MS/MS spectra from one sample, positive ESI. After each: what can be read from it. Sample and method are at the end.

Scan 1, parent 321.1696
107.086	22 = C8H11+
119.086	19 = C9H11+
133.101	20 = C10H13+ (loss of C8H12O5)
145.101	20 = C11H13+ (loss of C7H12O5)
159.117	22 = C12H15+ (loss of C6H10O5)
257.154	33 = C17H21O2+ (loss of CH2O2 + H2O)
261.149	21 = C16H21O3+ (loss of C2H4O2)
261.185	25
275.164	29 = C17H23O3+ (loss of CH2O2)
285.149	24 = C18H21O3+ (loss of 2 H2O)
285.185	21
303.159	44 = C18H23O4+ (loss of H2O)
303.195	20
321.169	100 = precursor
Annotation: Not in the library, but it fragments like Burrodin (C=C1C(=O)OC2CC(C)C3C(O)CC(=O)C3(C)CC12) offset by +56.0262 = +C3H4O. 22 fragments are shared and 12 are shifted. Ion C18H25O5+, neutral C18H24O5. The formula is firmer than the structure. Retention time: 7.9 min.

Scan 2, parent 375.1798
95.086	10 = C7H11+
105.070	11 = C8H9+
107.086	9 = C8H11+
109.065	10 = C7H9O+
119.086	9 = C9H11+
121.101	11 = C9H13+
145.101	11 = C11H13+
157.101	10 = C12H13+
171.117	10 = C13H15+
311.165	10 = C20H23O3+ (loss of CH2O2 + H2O)
329.175	9 = C20H25O4+ (loss of CH2O2)
357.170	16 = C21H25O5+ (loss of H2O)
357.203	12
375.179	100 = precursor
Annotation: Ion formula C21H27O6+; adduct and structure open. Retention time: 7.7 min.

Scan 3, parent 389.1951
95.086	9 = C7H11+
107.086	9 = C8H11+
119.086	12 = C9H11+
131.086	8 = C10H11+
133.101	8 = C10H13+
135.080	8 = C9H11O+
145.101	9 = C11H13+
157.101	9 = C12H13+
159.117	8 = C12H15+
325.180	9 = C21H25O3+ (loss of CH2O2 + H2O)
343.191	9 = C21H27O4+ (loss of CH2O2)
353.174	8 = C22H25O4+ (loss of 2 H2O)
371.185	17 = C22H27O5+ (loss of H2O)
389.194	100 = precursor
Annotation: Ion formula C22H29O6+; adduct and structure open. Retention time: 8.1 min.

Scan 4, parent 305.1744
83.049	20
107.085	19 = C8H11+ (loss of C10H14O4)
119.086	20 = C9H11+ (loss of C9H14O4)
125.096	21 = C8H13O+ (loss of C10H12O3)
159.117	23 = C12H15+ (loss of C6H10O4)
161.096	19 = C11H13O+ (loss of C7H12O3)
163.076	24
185.133	18 = C14H17+ (loss of C4H8O4)
203.107	22 = C13H15O2+ (loss of C5H10O2)
205.122	18
245.154	36 = C16H21O2+ (loss of C2H4O2)
259.170	25 = C17H23O2+ (loss of CH2O2)
287.164	71 = C18H23O3+ (loss of H2O)
305.174	100 = precursor
Annotation: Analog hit: parthenolide | C=C1C(=O)OC2C1CCC(C)=CCCC1(C)OC21 | [M+H]+ | delta +56.0262 | +C3H4O. (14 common, 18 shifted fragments) Likely C18H24O4, observed as [M+H]+. The formula is firmer than the structure. Retention time: 7.8 min.

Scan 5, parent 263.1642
107.086	15 = C8H11+ (loss of C8H12O3)
119.086	15 = C9H11+ (loss of C7H12O3)
133.101	15 = C10H13+ (loss of C6H10O3)
147.080	15 = C10H11O+ (loss of C6H12O2)
157.101	14 = C12H13+ (loss of C4H10O3)
161.096	13 = C11H13O+ (loss of C5H10O2)
189.091	15 = C12H13O2+ (loss of C4H10O)
203.106	15 = C13H15O2+ (loss of C3H8O)
203.143	19 = C14H19O+ (loss of C2H4O2)
217.123	17
217.158	14 = C15H21O+ (loss of CH2O2)
245.116	15
245.154	36 = C16H21O2+ (loss of H2O)
263.164	100 = precursor
Annotation: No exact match. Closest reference: Damsin, C=C1C(=O)OC2C1CCC(C)C1CCC(=O)C12C ([M+H]+ 249.1485), shifted by +14.0157 (+CH2). (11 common, 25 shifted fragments) That gives C16H22O3 ([M+H]+). The formula is firmer than the structure. Retention time: 8.0 min.

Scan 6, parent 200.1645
81.070	100 = C6H9+ (loss of C5H13NO2)
85.065	46 = C5H9O+ (loss of C6H13NO)
91.054	10 = C7H7+ (loss of C4H15NO2)
95.086	98 = C7H11+ (loss of C4H11NO2)
99.081	9 = C6H11O+ (loss of C5H11NO)
105.070	14 = C8H9+ (loss of C3H13NO2)
119.086	15 = C9H11+ (loss of C2H11NO2)
121.101	13 = C9H13+ (loss of C2H9NO2)
123.117	15 = C9H15+ (loss of C2H7NO2)
128.951	12
146.961	12
147.117	50 = C11H15+ (loss of 2 H2O + NH3)
165.128	37 = C11H17O+ (loss of H2O + NH3)
183.138	17 = C11H19O2+ (loss of NH3)
Annotation: Ion formula C11H22NO2+; adduct and structure open. Retention time: 7.8 min.

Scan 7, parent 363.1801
81.070	13 = C6H9+
95.049	15 = C6H7O+
107.086	15 = C8H11+
119.086	16 = C9H11+
133.101	15 = C10H13+
159.117	14 = C12H15+
171.117	16 = C13H15+ (loss of C7H12O6)
257.154	17 = C17H21O2+ (loss of C3H6O4)
271.169	16 = C18H23O2+ (loss of C2H4O4)
299.165	24 = C19H23O3+ (loss of CH2O2 + H2O)
317.175	24 = C19H25O4+ (loss of CH2O2)
327.159	20 = C20H23O4+ (loss of 2 H2O)
345.170	38 = C20H25O5+ (loss of H2O)
363.178	100 = precursor
Annotation: Ion formula C20H27O6+; adduct and structure open. Retention time: 7.8 min.

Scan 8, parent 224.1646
113.964	2
124.076	2
136.075	2
148.076	2
150.091	4 = C9H12NO+ (loss of C4H10O)
152.107	4 = C9H14NO+ (loss of C4H8O)
159.969	2
163.099	4
164.107	25 = C10H14NO+ (loss of C3H8O)
178.122	6 = C11H16NO+ (loss of C2H6O)
178.159	2
206.154	76 = C13H20NO+ (loss of H2O)
224.165	100 = precursor
Annotation: Ion C13H22NO2+, likely [M+H]+ of C13H21NO2; structure open. Retention time: 8.1 min.

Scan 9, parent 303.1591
119.086	12 = C9H11+ (loss of C9H12O4)
145.101	13 = C11H13+ (loss of C7H10O4)
157.101	13 = C12H13+ (loss of C6H10O4)
159.117	16 = C12H15+ (loss of C6H8O4)
171.117	13 = C13H15+ (loss of C5H8O4)
183.117	13 = C14H15+ (loss of C4H8O4)
197.132	12 = C15H17+ (loss of C3H6O4)
211.148	12 = C16H19+ (loss of C2H4O4)
239.143	12 = C17H19O+ (loss of CH2O2 + H2O)
243.137	18
257.154	23 = C17H21O2+ (loss of CH2O2)
285.149	27 = C18H21O3+ (loss of H2O)
285.185	24
303.158	100 = precursor
Annotation: Ion formula C18H23O4+; adduct and structure open. Retention time: 7.7 min.

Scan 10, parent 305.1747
109.065	18 = C7H9O+ (loss of C11H16O3)
125.096	26 = C8H13O+ (loss of C10H12O3)
135.080	21 = C9H11O+ (loss of C9H14O3)
145.101	20 = C11H13+ (loss of C7H12O4)
159.117	19 = C12H15+ (loss of C6H10O4)
163.075	27 = C10H11O2+ (loss of C8H14O2)
171.117	17 = C13H15+ (loss of C5H10O4)
203.107	20 = C13H15O2+ (loss of C5H10O2)
205.122	17 = C13H17O2+ (loss of C5H8O2)
245.154	29 = C16H21O2+ (loss of C2H4O2)
259.169	27 = C17H23O2+ (loss of CH2O2)
269.154	18 = C18H21O2+ (loss of 2 H2O)
287.165	65 = C18H23O3+ (loss of H2O)
305.174	100 = precursor
Annotation: Ion formula C18H25O4+; adduct and structure open. Retention time: 7.8 min.

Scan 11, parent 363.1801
95.086	38 = C7H11+
119.086	17 = C9H11+
121.101	19 = C9H13+
157.101	22 = C12H13+
171.117	21 = C13H15+ (loss of C7H12O6)
217.122	18 = C14H17O2+ (loss of C6H10O4)
243.138	15 = C16H19O2+ (loss of C4H8O4)
271.169	16 = C18H23O2+ (loss of C2H4O4)
285.149	18 = C18H21O3+ (loss of C2H6O3)
299.165	26 = C19H23O3+ (loss of CH2O2 + H2O)
317.175	24 = C19H25O4+ (loss of CH2O2)
327.159	22 = C20H23O4+ (loss of 2 H2O)
345.170	41 = C20H25O5+ (loss of H2O)
363.179	100 = precursor
Annotation: Ion C20H27O6+, likely [M+H]+ of C20H26O6; structure open. Retention time: 7.7 min.

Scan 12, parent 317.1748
93.070	19 = C7H9+
119.086	19 = C9H11+ (loss of C10H14O4)
133.101	16 = C10H13+ (loss of C9H12O4)
139.076	23 = C8H11O2+ (loss of C11H14O2)
145.101	20 = C11H13+ (loss of C8H12O4)
157.102	19 = C12H13+ (loss of C7H12O4)
159.116	17 = C12H15+ (loss of C7H10O4)
171.117	20 = C13H15+ (loss of C6H10O4)
173.096	17 = C12H13O+ (loss of C7H12O3)
257.153	17
271.170	27 = C18H23O2+ (loss of CH2O2)
299.165	47 = C19H23O3+ (loss of H2O)
299.200	17
317.174	100 = precursor
Annotation: Ion formula C19H25O4+; adduct and structure open. Retention time: 7.9 min.

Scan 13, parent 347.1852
105.070	13 = C8H9+
107.086	16 = C8H11+
119.086	15 = C9H11+
135.081	16 = C9H11O+
157.102	14 = C12H13+ (loss of C8H14O5)
159.117	13 = C12H15+ (loss of C8H12O5)
269.154	15 = C18H21O2+ (loss of C2H6O3)
283.141	12
283.170	22 = C19H23O2+ (loss of CH2O2 + H2O)
287.165	16 = C18H23O3+ (loss of C2H4O2)
301.180	24 = C19H25O3+ (loss of CH2O2)
311.165	19 = C20H23O3+ (loss of 2 H2O)
329.175	49 = C20H25O4+ (loss of H2O)
347.184	100 = precursor
Annotation: Ion formula C20H27O5+; adduct and structure open. Retention time: 7.9 min.

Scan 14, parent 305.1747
107.086	17 = C8H11+ (loss of C10H14O4)
109.065	20 = C7H9O+ (loss of C11H16O3)
135.081	16 = C9H11O+ (loss of C9H14O3)
157.101	18 = C12H13+ (loss of C6H12O4)
159.117	18 = C12H15+ (loss of C6H10O4)
171.117	17 = C13H15+ (loss of C5H10O4)
185.132	17 = C14H17+ (loss of C4H8O4)
203.107	16 = C13H15O2+ (loss of C5H10O2)
227.143	17 = C16H19O+ (loss of C2H6O3)
241.159	21 = C17H21O+ (loss of CH2O2 + H2O)
245.154	25 = C16H21O2+ (loss of C2H4O2)
259.170	27 = C17H23O2+ (loss of CH2O2)
287.164	43 = C18H23O3+ (loss of H2O)
305.174	100 = precursor
Annotation: Ion formula C18H25O4+; adduct and structure open. Retention time: 8.1 min.

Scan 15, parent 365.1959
95.086	25 = C7H11+
107.086	32 = C8H11+
119.085	26 = C9H11+
133.101	25 = C10H13+
147.117	29 = C11H15+
159.117	24 = C12H15+
217.122	27 = C14H17O2+ (loss of C6H12O4)
273.185	34 = C18H25O2+ (loss of C2H4O4)
283.169	25 = C19H23O2+ (loss of CH6O4)
301.180	59 = C19H25O3+ (loss of CH2O2 + H2O)
319.190	29 = C19H27O4+ (loss of CH2O2)
329.175	30 = C20H25O4+ (loss of 2 H2O)
347.185	89 = C20H27O5+ (loss of H2O)
365.195	100 = precursor
Annotation: Ion formula C20H29O6+; adduct and structure open. Retention time: 8.0 min.

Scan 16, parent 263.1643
107.086	21 = C8H11+ (loss of C8H12O3)
119.086	27 = C9H11+ (loss of C7H12O3)
133.101	20 = C10H13+ (loss of C6H10O3)
157.101	19 = C12H13+ (loss of C4H10O3)
161.096	24 = C11H13O+ (loss of C5H10O2)
175.112	18 = C12H15O+ (loss of C4H8O2)
189.091	22 = C12H13O2+ (loss of C4H10O)
203.107	22 = C13H15O2+ (loss of C3H8O)
203.143	19 = C14H19O+ (loss of C2H4O2)
217.123	23
217.158	35 = C15H21O+ (loss of CH2O2)
245.117	23
245.154	68 = C16H21O2+ (loss of H2O)
263.164	100 = precursor
Annotation: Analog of Damsin (C=C1C(=O)OC2C1CCC(C)C1CCC(=O)C12C); mass difference +14.0157, +CH2. (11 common, 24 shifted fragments) Ion C16H23O3+, neutral C16H22O3. Most simply one more CH2 (methylated form or homolog), position undetermined. The formula is firmer than the structure. Retention time: 7.8 min.

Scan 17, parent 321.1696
105.070	19 = C8H9+
119.086	23 = C9H11+
145.101	18 = C11H13+ (loss of C7H12O5)
159.117	20 = C12H15+ (loss of C6H10O5)
175.112	19 = C12H15O+ (loss of C6H10O4)
215.143	22 = C15H19O+ (loss of C3H6O4)
243.138	25 = C16H19O2+ (loss of C2H6O3)
257.154	33 = C17H21O2+ (loss of CH2O2 + H2O)
261.149	19 = C16H21O3+ (loss of C2H4O2)
275.164	33 = C17H23O3+ (loss of CH2O2)
285.149	33 = C18H21O3+ (loss of 2 H2O)
303.160	52 = C18H23O4+ (loss of H2O)
303.196	25
321.169	100 = precursor
Annotation: Ion C18H25O5+, likely [M+H]+ of C18H24O5; structure open. Retention time: 7.7 min.

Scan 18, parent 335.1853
95.085	24 = C7H11+
107.086	25 = C8H11+
121.101	26 = C9H13+
133.101	29 = C10H13+
157.101	27 = C12H13+ (loss of C7H14O5)
159.116	27 = C12H15+ (loss of C7H12O5)
171.117	27 = C13H15+ (loss of C6H12O5)
173.133	24 = C13H17+ (loss of C6H10O5)
257.153	24 = C17H21O2+ (loss of C2H6O3)
271.169	45 = C18H23O2+ (loss of CH2O2 + H2O)
289.180	33 = C18H25O3+ (loss of CH2O2)
299.164	29 = C19H23O3+ (loss of 2 H2O)
317.174	63 = C19H25O4+ (loss of H2O)
335.184	100 = precursor
Annotation: Ion formula C19H27O5+; adduct and structure open. Retention time: 7.8 min.

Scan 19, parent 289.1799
107.086	26 = C8H11+ (loss of C10H14O3)
119.086	23 = C9H11+ (loss of C9H14O3)
133.101	25 = C10H13+ (loss of C8H12O3)
145.101	24 = C11H13+ (loss of C7H12O3)
159.117	27 = C12H15+ (loss of C6H10O3)
171.117	22 = C13H15+ (loss of C5H10O3)
173.096	22 = C12H13O+ (loss of C6H12O2)
187.112	50 = C13H15O+ (loss of C5H10O2)
229.158	37
231.138	22 = C15H19O2+ (loss of C3H6O)
243.175	23 = C17H23O+ (loss of CH2O2)
253.159	26 = C18H21O+ (loss of 2 H2O)
271.169	83 = C18H23O2+ (loss of H2O)
289.180	100 = precursor
Annotation: Ion formula C18H25O3+; adduct and structure open. Retention time: 7.8 min.

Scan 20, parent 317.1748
85.029	16 = C4H5O2+
95.086	15 = C7H11+
145.101	15 = C11H13+ (loss of C8H12O4)
157.101	18 = C12H13+ (loss of C7H12O4)
161.096	19 = C11H13O+ (loss of C8H12O3)
171.117	17 = C13H15+ (loss of C6H10O4)
195.118	15 = C15H15+ (loss of C4H10O4)
197.133	19 = C15H17+ (loss of C4H8O4)
253.159	18 = C18H21O+ (loss of CH2O2 + H2O)
271.169	28 = C18H23O2+ (loss of CH2O2)
281.154	19 = C19H21O2+ (loss of 2 H2O)
299.165	39 = C19H23O3+ (loss of H2O)
299.201	19
317.174	100 = precursor
Annotation: Ion formula C19H25O4+; adduct and structure open. Retention time: 8.1 min.

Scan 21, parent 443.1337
319.097	6 = C20H15O4+ (loss of C3H8O5)
321.076	8 = C19H13O5+ (loss of C4H10O4)
324.063	7
333.112	6 = C21H17O4+ (loss of C2H6O5)
337.108	7 = C20H17O5+ (loss of C3H6O4)
339.087	66 = C19H15O6+ (loss of C4H8O3)
347.092	8 = C21H15O5+ (loss of C2H8O4)
353.102	6 = C20H17O6+ (loss of C3H6O3)
361.107	36 = C22H17O5+ (loss of CH6O4)
363.123	8 = C22H19O5+ (loss of CH4O4)
379.118	35 = C22H19O6+ (loss of CH2O2 + H2O)
397.128	97 = C22H21O7+ (loss of CH2O2)
407.112	24 = C23H19O7+ (loss of 2 H2O)
425.123	100 = C23H21O8+ (loss of H2O)
Annotation: Ion formula C23H23O9+; adduct and structure open. Retention time: 8.0 min.

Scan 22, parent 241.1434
95.086	16 = C7H11+ (loss of C6H10O4)
107.086	34 = C8H11+ (loss of C5H10O4)
119.086	24 = C9H11+ (loss of C4H10O4)
121.101	100 = C9H13+ (loss of C4H8O4)
125.096	36 = C8H13O+ (loss of C5H8O3)
135.117	90 = C10H15+ (loss of C3H6O4)
145.101	19 = C11H13+ (loss of C2H8O4)
159.117	18 = C12H15+ (loss of CH6O4)
163.112	53 = C11H15O+ (loss of C2H6O3)
177.127	25 = C12H17O+ (loss of CH2O2 + H2O)
181.122	35 = C11H17O2+ (loss of C2H4O2)
205.122	52 = C13H17O2+ (loss of 2 H2O)
223.133	36 = C13H19O3+ (loss of H2O)
241.142	52 = precursor
Annotation: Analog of 3-Butylidene-6,7-dihydroxy-4,5,6,7-tetrahydro-2-benzofuran-1(3H)-one (CCC=Cc1oc(O)c2c1CCC(O)C2O); mass difference +16.0313, +CH4. (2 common, 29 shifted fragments) That gives C13H20O4 ([M+H]+). Treat the relationship as a lead only. Retention time: 8.1 min.

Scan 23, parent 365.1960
95.086	25 = C7H11+
157.101	24 = C12H13+
159.117	26 = C12H15+
161.096	24 = C11H13O+
171.117	25 = C13H15+ (loss of C7H14O6)
217.122	25 = C14H17O2+ (loss of C6H12O4)
259.169	33 = C17H23O2+ (loss of C3H6O4)
277.181	39 = C17H25O3+ (loss of C3H4O3)
283.169	36 = C19H23O2+ (loss of CH6O4)
287.165	28 = C18H23O3+ (loss of C2H6O3)
301.180	51 = C19H25O3+ (loss of CH2O2 + H2O)
329.175	42 = C20H25O4+ (loss of 2 H2O)
347.186	70 = C20H27O5+ (loss of H2O)
365.195	100 = precursor
Annotation: Ion C20H29O6+, likely [M+H]+ of C20H28O6; structure open. Retention time: 7.7 min.

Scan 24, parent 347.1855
107.085	12 = C8H11+
119.086	15 = C9H11+
133.102	12 = C10H13+
135.080	18 = C9H11O+
157.101	15 = C12H13+ (loss of C8H14O5)
159.117	16 = C12H15+ (loss of C8H12O5)
171.117	14 = C13H15+ (loss of C7H12O5)
269.154	15 = C18H21O2+ (loss of C2H6O3)
283.170	26 = C19H23O2+ (loss of CH2O2 + H2O)
287.165	14 = C18H23O3+ (loss of C2H4O2)
301.180	23 = C19H25O3+ (loss of CH2O2)
311.164	19 = C20H23O3+ (loss of 2 H2O)
329.175	42 = C20H25O4+ (loss of H2O)
347.184	100 = precursor
Annotation: Ion formula C20H27O5+; adduct and structure open. Retention time: 7.8 min.

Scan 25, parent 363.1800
83.049	16 = C5H7O+
119.086	17 = C9H11+
133.101	21 = C10H13+
145.101	16 = C11H13+
157.101	16 = C12H13+
171.117	16 = C13H15+ (loss of C7H12O6)
271.170	19 = C18H23O2+ (loss of C2H4O4)
285.149	18 = C18H21O3+ (loss of C2H6O3)
299.165	25 = C19H23O3+ (loss of CH2O2 + H2O)
317.175	20 = C19H25O4+ (loss of CH2O2)
327.159	17 = C20H23O4+ (loss of 2 H2O)
345.170	36 = C20H25O5+ (loss of H2O)
345.206	16
363.178	100 = precursor
Annotation: Ion formula C20H27O6+; adduct and structure open. Retention time: 7.9 min.

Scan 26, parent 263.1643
93.070	20 = C7H9+ (loss of C9H14O3)
95.086	22 = C7H11+ (loss of C9H12O3)
107.086	37 = C8H11+ (loss of C8H12O3)
119.086	19 = C9H11+ (loss of C7H12O3)
157.101	22 = C12H13+ (loss of C4H10O3)
161.096	23 = C11H13O+ (loss of C5H10O2)
171.117	18 = C13H15+ (loss of C3H8O3)
203.143	21 = C14H19O+ (loss of C2H4O2)
217.122	24 = C14H17O2+ (loss of C2H6O)
217.159	24 = C15H21O+ (loss of CH2O2)
221.154	18 = C14H21O2+ (loss of C2H2O)
245.116	22
245.154	100 = C16H21O2+ (loss of H2O)
263.164	97 = precursor
Annotation: Ion formula C16H23O3+; adduct and structure open. Retention time: 7.9 min.

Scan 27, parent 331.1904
95.086	14 = C7H11+
105.070	13 = C8H9+
157.101	13 = C12H13+ (loss of C8H14O4)
159.117	13 = C12H15+ (loss of C8H12O4)
171.117	13 = C13H15+ (loss of C7H12O4)
183.117	11 = C14H15+ (loss of C6H12O4)
225.128	12 = C16H17O+ (loss of C4H10O3)
267.176	11
271.168	12
285.185	17 = C19H25O2+ (loss of CH2O2)
295.169	12 = C20H23O2+ (loss of 2 H2O)
313.143	17
313.180	28 = C20H25O3+ (loss of H2O)
331.190	100 = precursor
Annotation: Ion formula C20H27O4+; adduct and structure open. Retention time: 7.8 min.

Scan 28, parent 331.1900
107.086	12 = C8H11+
119.086	11 = C9H11+
121.065	11 = C8H9O+
147.080	13 = C10H11O+ (loss of C10H16O3)
171.117	13 = C13H15+ (loss of C7H12O4)
173.096	12 = C12H13O+ (loss of C8H14O3)
183.116	12 = C14H15+ (loss of C6H12O4)
187.112	11 = C13H15O+ (loss of C7H12O3)
271.170	15 = C18H23O2+ (loss of C2H4O2)
285.150	11 = C18H21O3+ (loss of C2H6O)
285.185	17 = C19H25O2+ (loss of CH2O2)
313.143	16
313.180	33 = C20H25O3+ (loss of H2O)
331.189	100 = precursor
Annotation: Ion formula C20H27O4+; adduct and structure open. Retention time: 8.0 min.

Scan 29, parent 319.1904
109.101	28 = C8H13+
119.086	29 = C9H11+
145.101	30 = C11H13+ (loss of C8H14O4)
157.101	34 = C12H13+ (loss of C7H14O4)
171.117	47 = C13H15+ (loss of C6H12O4)
185.133	36 = C14H17+ (loss of C5H10O4)
217.159	33 = C15H21O+ (loss of C4H6O3)
245.154	39 = C16H21O2+ (loss of C3H6O2)
273.149	44 = C17H21O3+ (loss of C2H6O)
273.185	32 = C18H25O2+ (loss of CH2O2)
283.169	33 = C19H23O2+ (loss of 2 H2O)
301.144	50
301.180	67 = C19H25O3+ (loss of H2O)
319.190	100 = precursor
Annotation: Ion formula C19H27O4+; adduct and structure open. Retention time: 7.9 min.

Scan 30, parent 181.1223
81.070	3 = C6H9+ (loss of C5H8O2)
93.070	6 = C7H9+ (loss of C4H8O2)
95.086	6 = C7H11+ (loss of C4H6O2)
107.086	14 = C8H11+ (loss of C3H6O2)
121.065	2 = C8H9O+ (loss of C3H8O)
121.101	9 = C9H13+ (loss of C2H4O2)
123.080	3 = C8H11O+ (loss of C3H6O)
125.060	3 = C7H9O2+ (loss of C4H8)
135.117	25 = C10H15+ (loss of CH2O2)
139.075	5 = C8H11O2+ (loss of C3H6)
145.101	5 = C11H13+ (loss of 2 H2O)
153.127	2 = C10H17O+ (loss of CO)
163.112	19 = C11H15O+ (loss of H2O)
181.122	100 = precursor
Annotation: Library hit: Dihydroactinidiolide; C11H16O2; [M+H]+; CC1(C)CCCC2(C)OC(=O)C=C12. Retention time: 7.8 min.

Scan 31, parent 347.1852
95.086	10 = C7H11+
107.086	11 = C8H11+
119.086	11 = C9H11+
121.101	10 = C9H13+
145.101	11 = C11H13+
149.096	10 = C10H13O+ (loss of C10H14O4)
171.117	10 = C13H15+ (loss of C7H12O5)
269.154	13 = C18H21O2+ (loss of C2H6O3)
283.169	21 = C19H23O2+ (loss of CH2O2 + H2O)
291.123	12 = C16H19O5+ (loss of C4H8)
301.180	21 = C19H25O3+ (loss of CH2O2)
311.165	12 = C20H23O3+ (loss of 2 H2O)
329.175	36 = C20H25O4+ (loss of H2O)
347.184	100 = precursor
Annotation: Ion formula C20H27O5+; adduct and structure open. Retention time: 8.1 min.

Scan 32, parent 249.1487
95.049	22 = C6H7O+ (loss of C9H14O2)
107.086	16 = C8H11+ (loss of C7H10O3)
119.085	20 = C9H11+ (loss of C6H10O3)
133.101	18 = C10H13+ (loss of C5H8O3)
137.060	17 = C8H9O2+ (loss of C7H12O)
161.096	18 = C11H13O+ (loss of C4H8O2)
161.133	18 = C12H17+ (loss of C3H4O3)
185.133	15 = C14H17+ (loss of CH2O2 + H2O)
189.091	25 = C12H13O2+ (loss of C3H8O)
189.127	29 = C13H17O+ (loss of C2H4O2)
203.143	28 = C14H19O+ (loss of CH2O2)
231.102	18
231.138	45 = C15H19O2+ (loss of H2O)
249.148	100 = precursor
Annotation: Ion C15H21O3+, likely [M+H]+ of C15H20O3; structure open. Likely class: Prenol lipids. Retention time: 7.8 min.

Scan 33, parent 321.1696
119.085	15 = C9H11+
121.101	13 = C9H13+
133.101	13 = C10H13+ (loss of C8H12O5)
145.101	14 = C11H13+ (loss of C7H12O5)
149.023	28 = C8H5O3+ (loss of C10H20O2)
157.101	14 = C12H13+ (loss of C6H12O5)
215.143	13 = C15H19O+ (loss of C3H6O4)
257.154	19 = C17H21O2+ (loss of CH2O2 + H2O)
261.148	15 = C16H21O3+ (loss of C2H4O2)
275.165	18 = C17H23O3+ (loss of CH2O2)
285.149	17 = C18H21O3+ (loss of 2 H2O)
303.160	29 = C18H23O4+ (loss of H2O)
303.196	14
321.169	100 = precursor
Annotation: Ion C18H25O5+, likely [M+H]+ of C18H24O5; structure open. Retention time: 8.0 min.

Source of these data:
Source given for the study: environmental samples
Acquired on: Q Exactive
Study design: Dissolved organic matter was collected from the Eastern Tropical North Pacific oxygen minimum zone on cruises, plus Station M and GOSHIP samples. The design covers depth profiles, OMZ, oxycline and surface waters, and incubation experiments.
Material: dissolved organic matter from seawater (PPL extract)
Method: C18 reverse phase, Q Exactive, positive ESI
Extract: solid phase extraction (PPL), methanol
Data set: Lab ETNP 2017 and 2018
Repository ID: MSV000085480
